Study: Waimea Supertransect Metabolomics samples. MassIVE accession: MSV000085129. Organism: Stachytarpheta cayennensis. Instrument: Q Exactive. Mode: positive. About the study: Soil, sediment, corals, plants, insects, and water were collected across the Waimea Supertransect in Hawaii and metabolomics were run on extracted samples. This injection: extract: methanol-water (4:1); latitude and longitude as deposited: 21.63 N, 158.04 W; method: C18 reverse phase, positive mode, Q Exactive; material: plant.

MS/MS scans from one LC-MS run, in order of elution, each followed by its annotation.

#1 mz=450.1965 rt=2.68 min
50-100%: [165.055 [C9H9O3+] / 193.049 [C10H9O4+]]
15-50%: [207.065 [C11H11O4+] / 225.076 [C11H13O5+]]
4-15%: [109.065 [C7H9O+] / 123.044 [C7H7O2+] / 137.060 [C8H9O2+] / 147.044 [C9H7O2+] / 175.039 [C10H7O3+] / 179.070 [C10H11O3+] / 183.065 [C9H11O4+] / 197.081 [C10H13O4+]]
0-4%: [119.049 / 189.054]
Result: Likely formula C19H28O11 ([M+NH4]+, ion C19H32NO11+).
Structure candidates for C19H28O11 [M+NH4]+, most likely first: CCOC1C=C(CO)C2C(OC3OC(CO)C(O)C(O)C3O)OC=C(C(=O)OC)C12, p=0.16 | CCOC1C=C(C)C2C(OC3OC(CO)C(O)C(O)C3O)OC=C(C(=O)OC)C12O, p=0.11 | CCOC1C2C(C(=O)OC)=COC(OC3OC(CO)C(O)C(O)C3O)C2C2(C)OC12 (in silico), p=0.06 | CC=C1C(OC2OC(CO)C(O)C(O)C2O)OC=C(C(=O)OC)C1CC(=O)OCC, p=0.06 | none of these, p=0.61

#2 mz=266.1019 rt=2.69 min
50-100%: [175.039 [C10H7O3+ (C3H9NO2 lost)] / 192.065 [C10H10NO3+ (C3H6O2 lost)] / 193.049 [C10H9O4+ (C3H7NO lost)] / 207.065 [C11H11O4+ (C2H5NO lost)]]
15-50%: [147.044 [C9H7O2+] / 165.054 [C9H9O3+] / 206.081 [C11H12NO3+ (C2H4O2 lost)] / 225.076 [C11H13O5+ (C2H3N lost)] / 234.076 [C12H12NO4+ (CH4O lost)] / 248.092 [C13H14NO4+ (H2O lost)] / 266.103 [C13H16NO5+ (precursor)]]
4-15%: [119.049 [C8H7O+] / 164.071 [C9H10NO2+] / 174.055 [C10H8NO2+ (C3H8O3 lost)]]
Result: Composition C13H16NO5+; not identified further.

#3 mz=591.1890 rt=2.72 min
50-100%: [591.189 [C23H36NaO16+ (precursor)]]
15-50%: [365.105 [C12H22NaO11+]]
4-15%: [347.094]
0-4%: [84.947 / 217.048 [C10H10NaO4+] / 303.051 [C15H11O7+] / 457.238 / 493.760]
Result: Likely formula C23H36O16 ([M+Na]+, ion C23H36NaO16+).

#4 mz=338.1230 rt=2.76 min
50-100%: [278.102 [C14H16NO5+ (C2H4O2 lost)]]
15-50%: [131.034 [C5H7O4+] / 208.097 [C11H14NO3+] / 338.123 [C16H20NO7+ (precursor)]]
4-15%: [103.039 [C4H7O3+] / 260.091 [C14H14NO4+ (C2H6O3 lost)]]
0-4%: [190.086 / 228.065]
Result: Best ion formula, uncertain: C16H20NO7+.

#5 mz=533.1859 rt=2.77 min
50-100%: [191.070 [C11H11O3+]]
15-50%: [159.044 [C10H7O2+] / 177.055 [C10H9O3+] / 195.065 [C10H11O4+]]
4-15%: [85.029 [C4H5O2+] / 133.065 [C9H9O+] / 149.060 [C9H9O2+] / 209.081 [C11H13O4+]]
0-4%: [97.029 / 127.039 / 131.049 / 321.097]
Result: Composition C23H33O14+; not identified further. Class: Prenol lipids.

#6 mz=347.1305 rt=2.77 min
50-100%: [301.125 [C12H22NaO7+ (CH2O2 lost)] / 347.131 [C13H24NaO9+ (precursor)]]
4-15%: [185.043 [C6H10NaO5+] / 185.079 [C7H14NaO4+] / 187.107 / 188.111 / 203.053 [C6H12NaO6+] / 285.130]
0-4%: [93.071 / 121.101 / 137.097 / 149.096 / 167.107 / 185.117]
Result: Likely formula C13H24O9 ([M+Na]+, ion C13H24NaO9+).
Structure candidates for C13H24O9 [M+Na]+, most likely first: O=C(O)C(O)CCCCCOC1OC(CO)C(O)C(O)C1O (in silico), p=0.11 | none of these, p=0.89

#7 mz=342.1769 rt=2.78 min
50-100%: [117.091 [C6H13O2+]]
15-50%: [99.081 [C6H11O+] / 127.075 [C7H11O2+] / 180.102 [C10H14NO2+]]
4-15%: [81.070 [C6H9+] / 85.029 [C4H5O2+] / 86.097 / 109.065 [C7H9O+] / 116.071 / 163.096 [C7H15O4+]]
0-4%: [135.044 / 195.113 / 199.181]
Result: Composition C13H28NO9+; not identified further. Class: Fatty Acyls.

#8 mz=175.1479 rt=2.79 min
50-100%: [119.086 [C9H11+ (C4H8 lost)] / 133.101 [C10H13+ (C3H6 lost)] / 175.148 [C13H19+ (precursor)]]
15-50%: [105.070 [C8H9+ (C5H10 lost)]]
4-15%: [91.055 [C7H7+ (C6H12 lost)] / 147.117 [C11H15+ (C2H4 lost)]]
0-4%: [81.070 / 83.086 [C6H11+ (C7H8 lost)] / 95.086 [C7H11+ (C6H8 lost)] / 107.086 [C8H11+ (C5H8 lost)] / 145.101 / 147.044 / 160.124 / 173.133]
Result: Composition C13H19+; not identified further.
Structure candidates for C13H20O [M+H-H2O]+, most likely first: 2,5,5-trimethyl-1,3,6,7-tetrahydronaphthalen-2-ol, CC1(O)CC=C2C(=CCCC2(C)C)C1, p=0.12 | CC1=CC2=CC(O)CC(C)(C)C2CC1 (in silico), p=0.03 | none of these, p=0.85
